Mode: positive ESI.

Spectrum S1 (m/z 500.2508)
113.025; 4 | 141.019; 23 (C6H5O4+) | 151.076; 100 (C9H11O2+) | 152.080; 7 | 175.075; 11 | 191.107; 15 (C12H15O2+)
192.110; 5 | 203.108; 7 (C13H15O2+) | 271.170; 7 (C18H23O2+) | 289.181; 19 (C18H25O3+) | 329.172; 5 | 450.181; 6
465.189; 14 | 466.194; 6
Likely formula C24H34O10 ([M+NH4]+, ion C24H38NO10+). (p = 0.92). Retention time: 274 s.

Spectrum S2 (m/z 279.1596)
98.986; 3 | 109.103; 3 | 119.086; 4 | 123.081; 3 | 137.099; 12 | 165.092; 100 (C10H13O2+ loss of C6H10O2)
166.096; 12 | 220.035; 4
Likely formula C16H22O4 ([M+H]+, ion C16H23O4+). (p = 0.95). Retention time: 207 s.
Possible structures for C16H22O4 [M+H]+ (probability): alpha-Cehc, Cc1c(C)c2c(c(C)c1O)CCC(C)(CCC(=O)O)O2 0.11 | Cc1c(C)c2c(c(C)c1O)CC(CC(=O)O)C(C)(C)O2 0.11 | CCC1(C(=O)OC)CCc2c(C)c(O)c(C)c(C)c2O1 0.04 | alpha-tocopheronolactone, Cc1c(C)c(O)c(CCC2(C)CCC(=O)O2)c(C)c1O 0.04 | CCOC(=O)C1(C)CCc2c(C)c(O)c(C)c(C)c2O1 0.03 | something else 0.67

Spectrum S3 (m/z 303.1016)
84.044; 5 (C4H6NO+) | 101.042; 10 (C5H9S+) | 130.053; 6 | 130.067; 9 | 140.071; 7 (C7H10NO2+ loss of C5H9NO3S) | 170.064; 7 (C8H12NOS+ loss of C4H7NO4)
172.044; 100 (C7H10NO2S+ loss of C5H9NO3) | 173.047; 11 | 195.092; 9 | 197.075; 16 (C9H13N2OS+ loss of C3H6O4) | 198.060; 22 (C9H12NO2S+ loss of C3H7NO3) | 200.055; 6 (C8H10NO5+ loss of C4H9NS)
215.084; 24 | 261.090; 5
Likely formula C12H18N2O5S ([M+H]+, ion C12H19N2O5S+). (p = 0.93). Retention time: 149 s.

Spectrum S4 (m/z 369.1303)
130.065; 100 (C9H8N+) | 131.069; 11 | 141.020; 4 | 148.076; 4 (C9H10NO+) | 176.071; 64 (C10H10NO2+ loss of C6H11NO6) | 177.073; 9
202.060; 7 | 350.097; 6
Likely formula C16H17NO8 ([M+NH4]+, ion C16H21N2O8+). (p = 0.99). Retention time: 176 s.
Possible structures for C16H17NO8 [M+NH4]+ (probability): O=C(O)Cc1cn(C2OC(C(=O)O)C(O)C(O)C2O)c2ccccc12 (in silico) 0.13 | Indolylacetylglucuronide, O=C(Cc1c[nH]c2ccccc12)OC1OC(C(=O)O)C(O)C(O)C1O 0.05 | something else 0.82

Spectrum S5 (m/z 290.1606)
83.050; 12 (C5H7O+) | 84.082; 3 | 85.029; 100 (C4H5O2+) | 86.032; 6 | 101.060; 24 (C5H9O2+ loss of C8H15NO4) | 102.062; 3
111.044; 86 (C6H7O2+ loss of C7H17NO4) | 112.049; 5 | 129.056; 17 (C6H9O3+ loss of C7H15NO3) | 144.102; 25 (C7H14NO2+ loss of C6H10O4) | 195.067; 4 (C10H11O4+ loss of C3H13NO2) | 213.077; 22 (C10H13O5+ loss of C3H11NO)
231.085; 7 | 290.161; 26 (precursor)
CAR 6:1;O2, C13H23NO6, [M+H]+ (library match). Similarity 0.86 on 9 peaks. Retention time: 35 s.

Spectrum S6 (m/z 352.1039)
97.029; 4 (C5H5O2+) | 99.082; 5 | 130.066; 100 (C9H8N+) | 131.068; 14 | 141.020; 4 | 144.084; 8
159.112; 11 | 170.062; 7 | 172.075; 25 | 174.053; 5 | 175.083; 5 | 176.072; 33 (C10H10NO2+ loss of C6H8O6)
188.072; 5 (C11H10NO2+ loss of C5H8O6) | 306.097; 5 (C15H16NO6+ loss of CH2O2)
Likely formula C16H17NO8 ([M+H]+, ion C16H18NO8+). (p = 0.98). Retention time: 175 s.
Possible structures for C16H17NO8 [M+H]+ (probability): O=C(O)Cc1cn(C2OC(C(=O)O)C(O)C(O)C2O)c2ccccc12 (in silico) 0.19 | Indolylacetylglucuronide, O=C(Cc1c[nH]c2ccccc12)OC1OC(C(=O)O)C(O)C(O)C1O 0.04 | something else 0.77

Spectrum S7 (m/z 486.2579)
84.044; 10 (C4H6NO+) | 84.082; 20 (C5H10N+) | 129.103; 100 (C6H13N2O+) | 130.106; 6 | 167.079; 5 | 229.156; 7 (C11H21N2O3+)
240.137; 13 (C13H20O4+•) | 241.083; 7 (C10H13N2O5+) | 246.182; 16 (C11H24N3O3+) | 357.214; 6 (C16H29N4O5+ loss of C5H7NO3) | 387.185; 13 | 450.234; 5
468.249; 8 (C21H34N5O7+ loss of H2O) | 486.256; 36 (precursor)
The ion is C21H36N5O8+. (p = 0.91). Retention time: 53 s.

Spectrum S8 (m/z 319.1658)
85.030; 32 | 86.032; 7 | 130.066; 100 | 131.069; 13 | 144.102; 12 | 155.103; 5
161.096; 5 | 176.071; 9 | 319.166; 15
No annotation. Retention time: 177 s.

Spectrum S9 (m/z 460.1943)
120.044; 2 | 152.058; 3 | 166.074; 4 | 177.076; 2 | 180.089; 27 (C7H10N5O+) | 194.104; 27 (C8H12N5O+)
195.106; 2 | 313.142; 100 | 314.143; 21
Best structure, with high confidence: 5-methyltetrahydrofolic acid, CN1c2c(nc(N)[nH]c2=O)NCC1CNc1ccc(C(=O)NC(CCC(=O)O)C(=O)O)cc1 (C20H25N7O6, [M+H]+). (p = 0.94). Retention time: 48 s.
Possible structures for C20H25N7O6 [M+H]+ (probability): 5-methyltetrahydrofolic acid, CN1c2c(nc(N)[nH]c2=O)NCC1CNc1ccc(C(=O)NC(CCC(=O)O)C(=O)O)cc1 0.94 | something else 0.06

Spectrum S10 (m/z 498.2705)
141.019; 56 (C6H5O4+) | 157.101; 13 (C12H13+) | 195.118; 12 (C15H15+) | 199.149; 16 (C15H19+) | 211.148; 12 (C16H19+) | 213.165; 56 (C16H21+)
231.176; 27 (C16H23O+) | 251.181; 88 (C19H23+) | 252.183; 17 | 269.191; 100 (C19H25O+) | 270.193; 20 | 287.202; 65 (C19H27O2+)
288.203; 18 | 327.194; 19
Likely formula C25H36O9 ([M+NH4]+, ion C25H40NO9+). (p = 0.91). Retention time: 258 s.
Possible structures for C25H36O9 [M+NH4]+ (probability): 11-Oxo-androsterone glucuronide, CC12CC(=O)C3C(CCC4CC(OC5OC(C(=O)O)C(O)C(O)C5O)CCC43C)C1CCC2=O 0.10 | something else 0.90

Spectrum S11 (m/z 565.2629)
199.022; 13 (C6H8NaO6+) | 387.215; 24 (C21H32NaO5+ loss of C6H10O6) | 388.218; 6 | 389.231; 100 (C21H34NaO5+ loss of C6H8O6) | 390.234; 25 | 391.238; 5
563.245; 8 | 565.262; 30 (precursor)
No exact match. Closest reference: Cholic acid glucuronide, CC(CCC(=O)O)C1CCC2C3C(O)CC4CC(OC5OC(C(=O)O)C(O)C(O)C5O)CCC4(C)C3CC(O)C12C ([M+Na]+ 607.3089), shifted by -42.0470 (-C3H6). 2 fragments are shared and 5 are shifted. So [M+Na]+ of C27H42O11. The scaffold is a hypothesis. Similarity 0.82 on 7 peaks. Retention time: 239 s.

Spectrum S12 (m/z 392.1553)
107.086; 11 (C8H11+) | 113.024; 4 (C5H5O3+) | 135.081; 27 (C9H11O+) | 136.083; 2 | 153.092; 3 | 159.031; 3
163.076; 100 (C10H11O2+) | 164.079; 13 | 181.086; 39 (C10H13O3+) | 182.092; 4 | 183.102; 3 | 199.099; 2
235.118; 5 (C10H19O6+ loss of C6H7NO4)
Likely formula C16H22O10 ([M+NH4]+, ion C16H26NO10+). (p = 0.98). Retention time: 194 s.
Possible structures for C16H22O10 [M+NH4]+ (probability): CC(=CC1C(C(=O)OC2OC(C(=O)O)C(O)C(O)C2O)C1(C)C)C(=O)O 0.13 | something else 0.87

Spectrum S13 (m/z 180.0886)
71.062; 8 | 108.056; 10 (C5H6N3+ loss of C2H4N2O) | 110.035; 84 (C4H4N3O+ loss of C3H6N2) | 110.073; 9 | 122.059; 22 (C5H6N4+•) | 135.031; 91 (C5H3N4O+ loss of C2H7N)
136.038; 8 | 137.084; 19 (C6H9N4+ loss of HNCO) | 138.067; 24 (C6H8N3O+ loss of CH2N2) | 153.042; 19 | 162.078; 12 (C7H8N5+ loss of H2O) | 163.061; 25 (C7H7N4O+ loss of NH3)
165.064; 11 | 180.089; 100 (precursor)
Likely formula C7H9N5O ([M+H]+, ion C7H10N5O+). Class: Imidazopyrimidines. (p = 0.99). Retention time: 43 s.
Possible structures for C7H9N5O [M+H]+ (probability): CN(C)c1nc2nc[nH]c2c(=O)[nH]1 0.32 | something else 0.68

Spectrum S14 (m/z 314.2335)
85.029; 100 (C4H5O2+) | 86.030; 3 | 93.071; 3 | 95.085; 3 | 107.086; 4 | 109.101; 16 (C8H13+)
111.117; 6 (C8H15+) | 135.118; 9 (C10H15+ loss of C7H17NO4) | 144.102; 15 (C7H14NO2+ loss of C10H18O2) | 145.104; 4 | 153.128; 17 (C10H17O+ loss of C7H15NO3) | 255.158; 15
312.218; 3 | 314.232; 29 (precursor)
The ion is C17H32NO4+. (p = 1.00). Retention time: 264 s.

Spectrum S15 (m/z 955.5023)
199.023; 19 (C6H8NaO6+) | 217.032; 5 (C6H10NaO7+) | 256.224; 4 | 273.222; 14 (C19H29O+) | 291.230; 4 | 313.214; 11 (C19H30NaO2+)
314.222; 5 | 331.233; 5 | 431.242; 3 | 487.196; 4 | 489.244; 100 | 490.248; 40
491.259; 4 | 511.236; 4
The ion is C50H76NaO16+. (p = 0.98). Retention time: 294 s.

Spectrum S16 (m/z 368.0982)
85.033; 6 | 160.039; 27 | 178.050; 50 (C9H8NO3+ loss of C7H10O6) | 181.070; 8 | 188.033; 20 (C7H8O6+•) | 193.043; 12
205.039; 6 | 206.045; 100 (C10H8NO4+ loss of C6H10O5) | 207.050; 9 | 265.068; 7
Likely formula C16H17NO9 ([M+H]+, ion C16H18NO9+). (p = 0.97). Retention time: 42 s.
Possible structures for C16H17NO9 [M+H]+ (probability): Xanthurenate-8-O-glucoside, O=C(O)c1cc(O)c2cccc(OC3OC(CO)C(O)C(O)C3O)c2n1 0.16 | something else 0.84

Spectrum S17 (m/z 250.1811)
67.055; 2 (C5H7+ loss of C10H17NO2) | 69.071; 5 (C5H9+ loss of C10H15NO2) | 73.063; 1 | 79.054; 1 | 80.050; 52 (C5H6N+ loss of C10H18O2) | 81.055; 1
83.086; 4 (C6H11+ loss of C9H13NO2) | 91.053; 1 | 93.071; 2 | 105.072; 1 | 107.086; 2 (C8H11+ loss of C7H13NO2) | 109.101; 2 (C8H13+ loss of C7H11NO2)
135.118; 1 | 250.181; 100 (precursor)
The ion is C15H24NO2+. (p = 1.00). Retention time: 198 s.
Possible structures for C15H24NO2 [M]+ (probability): 10-pyridin-1-ium-1-yldecanoic acid, O=C(O)CCCCCCCCC[n+]1ccccc1 0.24 | something else 0.76

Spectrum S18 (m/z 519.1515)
197.081; 12 (C10H13O4+) | 291.126; 20 (C16H20ClN2O+) | 299.077; 4 (C13H15O8+) | 300.079; 12 (C17H15ClNO2+) | 314.097; 37 (C18H17ClNO2+) | 315.101; 10
316.095; 11 (C14H19ClNO5+) | 326.093; 14 (C16H19ClO5+•) | 327.100; 6 | 328.097; 8 (C15H19ClNO5+ loss of C10H9NO3) | 343.121; 100 (C19H19O6+ loss of C6H9ClN2O2) | 344.123; 19
345.120; 24 | 346.122; 6
Likely formula C25H27ClN2O8 ([M+H]+, ion C25H28ClN2O8+). (p = 0.92). Retention time: 196 s.

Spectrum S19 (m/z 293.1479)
123.055; 9 (C6H7N2O+ loss of C7H15NaO3) | 124.038; 8 (C4H7NNaO2+ loss of C9H15NO2) | 151.048; 47 (C5H8N2NaO2+ loss of C8H14O2) | 152.032; 26 (C5H7NNaO3+ loss of C8H15NO) | 153.036; 3 | 169.059; 56 (C5H10N2NaO3+ loss of C8H12O)
248.128; 5 (C12H19NNaO3+ loss of CH3NO) | 276.122; 17 (C13H19NNaO4+ loss of NH3) | 293.148; 100 (precursor)
The ion is C13H22N2NaO4+. (p = 1.00). Retention time: 212 s.

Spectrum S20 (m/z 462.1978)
209.118; 100 (C12H17O3+) | 210.122; 15 | 251.129; 37 (C14H19O4+) | 252.130; 4 | 291.120; 3
Likely formula C20H28O11 ([M+NH4]+, ion C20H32NO11+). (p = 0.99). Retention time: 285 s.

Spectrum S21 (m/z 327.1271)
121.065; 7 (C8H9O+) | 245.117; 7 | 257.123; 9 | 274.123; 10 (C16H19ClN2+•) | 275.130; 100 (C19H17NO+•) | 276.134; 19
280.086; 14 | 281.089; 7 | 283.077; 8 | 292.087; 7 | 295.076; 9 | 298.098; 15
309.115; 7 | 310.099; 13 (C19H17ClNO+ loss of NH3)
Likely formula C19H19ClN2O ([M+H]+, ion C19H20ClN2O+). (p = 0.95). Retention time: 202 s.
Possible structures for C19H19ClN2O [M+H]+ (probability): 3-hydroxydesloratadine, Oc1cnc2c(c1)CCc1cc(Cl)ccc1C2=C1CCNCC1 0.30 | something else 0.70

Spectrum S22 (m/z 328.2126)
67.055; 5 (C5H7+) | 81.071; 3 | 85.029; 8 (C4H5O2+) | 105.071; 3 | 107.086; 3 | 109.102; 100 (C8H13+)
110.105; 6 | 127.112; 33 (C8H15O+) | 144.102; 8 (C7H14NO2+ loss of C10H16O3) | 145.050; 2 | 145.103; 2 | 169.122; 2
253.196; 3 | 271.155; 5 (C14H23O5+ loss of C3H7N)
The ion is C17H30NO5+. (p = 0.93). Retention time: 228 s.

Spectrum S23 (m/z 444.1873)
137.061; 74 (C8H9O2+) | 138.062; 12 | 141.018; 13 (C6H5O4+) | 161.060; 7 (C10H9O2+) | 165.055; 23 (C9H9O3+) | 165.091; 5 (C10H13O2+)
189.092; 24 (C12H13O2+) | 207.103; 22 (C12H15O3+) | 215.108; 18 (C14H15O2+) | 221.119; 6 (C13H17O3+) | 233.118; 100 (C14H17O3+) | 234.122; 16
251.129; 10 (C14H19O4+ loss of C6H11NO6) | 273.117; 5
Likely formula C20H26O10 ([M+NH4]+, ion C20H30NO10+). (p = 0.95). Retention time: 212 s.
Possible structures for C20H26O10 [M+NH4]+ (probability): delta-CEHC glucuronide, Cc1cc(OC2OC(C(=O)O)C(O)C(O)C2O)cc2c1OC(C)(CCC(=O)O)CC2 0.13 | something else 0.87

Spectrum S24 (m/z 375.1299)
97.029; 4 (C5H5O2+) | 125.097; 6 (C8H13O+) | 172.088; 17 (C10H10N3+) | 198.064; 7 | 199.067; 4 | 200.082; 7 (C11H10N3O+ loss of C6H9NO5)
214.099; 7 (C12H12N3O+ loss of C5H7NO5) | 216.078; 12 (C11H10N3O2+ loss of C6H9NO4) | 243.089; 100 (C12H11N4O2+ loss of C5H8O4) | 244.091; 9 | 285.099; 15 (C14H13N4O3+ loss of C3H6O3) | 339.113; 5
357.120; 19 (C17H17N4O5+ loss of H2O) | 375.130; 23 (precursor)
Likely formula C17H18N4O6 ([M+H]+, ion C17H19N4O6+). Class: Pteridines and derivatives. (p = 0.95). Retention time: 176 s.
Possible structures for C17H18N4O6 [M+H]+ (probability): Cc1cc2nc3c(=O)[nH]c(=O)nc-3n(CC(O)C(O)C(=O)CO)c2cc1C 0.27 | Cc1cc2nc3c(=O)[nH]c(=O)nc-3n(CC3OC(O)C(O)C3O)c2cc1C 0.06 | something else 0.67

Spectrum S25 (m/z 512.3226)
135.117; 7 (C10H15+) | 141.018; 11 (C6H5O4+) | 147.118; 8 (C11H15+) | 149.133; 6 (C11H17+) | 159.119; 8 | 163.149; 7 (C12H19+)
173.133; 10 (C13H17+) | 201.165; 10 (C15H21+) | 257.226; 10 | 283.243; 100 (C21H31+) | 284.246; 25 | 301.253; 74 (C21H33O+)
302.257; 18 | 319.266; 9
Likely formula C27H42O8 ([M+NH4]+, ion C27H46NO8+). Class: Steroids and steroid derivatives. (p = 0.97). Retention time: 314 s.
Possible structures for C27H42O8 [M+NH4]+ (probability): CC(=O)C1CCC2C3CCC4CC(OC5OC(C(=O)O)C(O)C(O)C5O)CCC4(C)C3CCC12C (in silico) 0.19 | something else 0.81

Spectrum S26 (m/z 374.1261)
84.083; 20 | 102.092; 100 (C5H12NO+) | 103.095; 7 | 131.049; 23 (C9H7O+) | 143.095; 11 | 147.082; 15 (C10H11O+)
149.060; 33 (C9H9O2+) | 156.103; 7 (C8H14NO2+) | 193.088; 21 (C11H13O3+ loss of C5H11NO4S) | 203.000; 7 | 294.171; 75 (C16H24NO4+ loss of SO3) | 295.171; 13
315.096; 6 | 374.128; 13 (precursor)
Likely formula C16H23NO7S ([M+H]+, ion C16H24NO7S+). (p = 0.92). Retention time: 188 s.
Possible structures for C16H23NO7S [M+H]+ (probability): O=C(CCCCc1ccc(O)c(OS(=O)(=O)O)c1)N1CCC(O)CC1 0.46 | O=C(CCCCc1ccc(O)c(OS(=O)(=O)O)c1)N1CCCC(O)C1 (in silico) 0.03 | something else 0.51

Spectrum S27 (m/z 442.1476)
120.045; 16 (C7H6NO+) | 176.058; 23 (C7H6N5O+) | 177.056; 4 (C10H9O3+) | 295.095; 100 | 296.097; 19 | 297.097; 2
313.105; 4 (C14H13N6O3+ loss of C5H7NO3)
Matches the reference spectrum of folic acid. Formula C19H19N7O6, ion [M+H]+, structure c1cc(C(=O)NC(CCC(=O)O)C(=O)O)ccc1NCc1cnc2[nH]c(N)nc(=O)c2n1. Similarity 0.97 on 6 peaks. Retention time: 146 s.

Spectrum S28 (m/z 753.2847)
243.089; 11 (C12H11N4O2+) | 377.147; 100 | 378.149; 17 | 379.152; 3 | 399.129; 5 | 400.128; 2
The ion is C34H41N8O12+. (p = 0.99). Retention time: 170 s.

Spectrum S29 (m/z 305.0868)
110.072; 3 | 114.065; 6 | 122.074; 5 | 127.040; 9 (C6H7O3+ loss of C5H7N4NaO2) | 128.987; 4 | 132.065; 10
144.050; 3 | 146.062; 4 | 155.004; 4 | 159.027; 4 (C4H8NaO5+ loss of C7H6N4) | 164.082; 10 (C8H10N3O+ loss of C3H4NNaO4) | 173.044; 100 (C6H6N4NaO+ loss of C5H8O4)
174.047; 7 | 211.056; 3
The ion is C11H14N4NaO5+. Another ion of the same compound would help confirm this. (p = 0.92). Retention time: 29 s.

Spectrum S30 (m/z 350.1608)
85.029; 67 (C4H5O2+) | 103.053; 13 | 131.051; 14 | 159.045; 58 (C10H7O2+ loss of C8H17NO4) | 160.050; 9 | 161.061; 22 (C10H9O2+ loss of C8H15NO4)
161.099; 6 | 177.058; 6 | 183.120; 8 | 189.055; 100 (C11H9O3+ loss of C7H15NO3) | 190.059; 13 | 291.086; 20
292.095; 11 (C15H16O6+•) | 350.161; 8 (precursor)
The ion is C18H24NO6+. (p = 0.92). Retention time: 218 s.

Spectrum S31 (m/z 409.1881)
132.080; 2 | 144.081; 6 (C10H10N+) | 146.061; 29 (C9H8NO+) | 147.064; 4 | 159.093; 5 (C10H11N2+) | 170.061; 2
188.071; 100 (C11H10NO2+) | 189.075; 13 | 205.098; 14 (C11H13N2O2+)
The ion is C22H25N4O4+. (p = 0.99). Retention time: 59 s.
Possible structures for C11H12N2O2 [2M+H]+ (probability): Tryptophan, NC(Cc1c[nH]c2ccccc12)C(=O)O 0.30 | something else 0.70

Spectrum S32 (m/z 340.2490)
81.072; 9 | 83.085; 4 (C6H11+) | 85.029; 100 (C4H5O2+) | 86.033; 8 | 93.072; 4 | 95.085; 17 (C7H11+)
109.101; 7 (C8H13+) | 119.085; 5 | 144.103; 16 (C7H14NO2+ loss of C12H20O2) | 179.144; 9 (C12H19O+ loss of C7H15NO3) | 197.082; 7 (C10H13O4+ loss of C9H21N) | 281.175; 4
340.250; 23 (precursor)
Level 3: CAR 12:2 | C19H33NO4 | [M+H]+. Retention time: 299 s.

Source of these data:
Species: Homo sapiens
MS platform: maXis
Run details: treatment: before probiotic supplement; clinical group: pregnant; material: urine; method: C18 RP-UHPLC, positive, Bruker maXis Impact
Data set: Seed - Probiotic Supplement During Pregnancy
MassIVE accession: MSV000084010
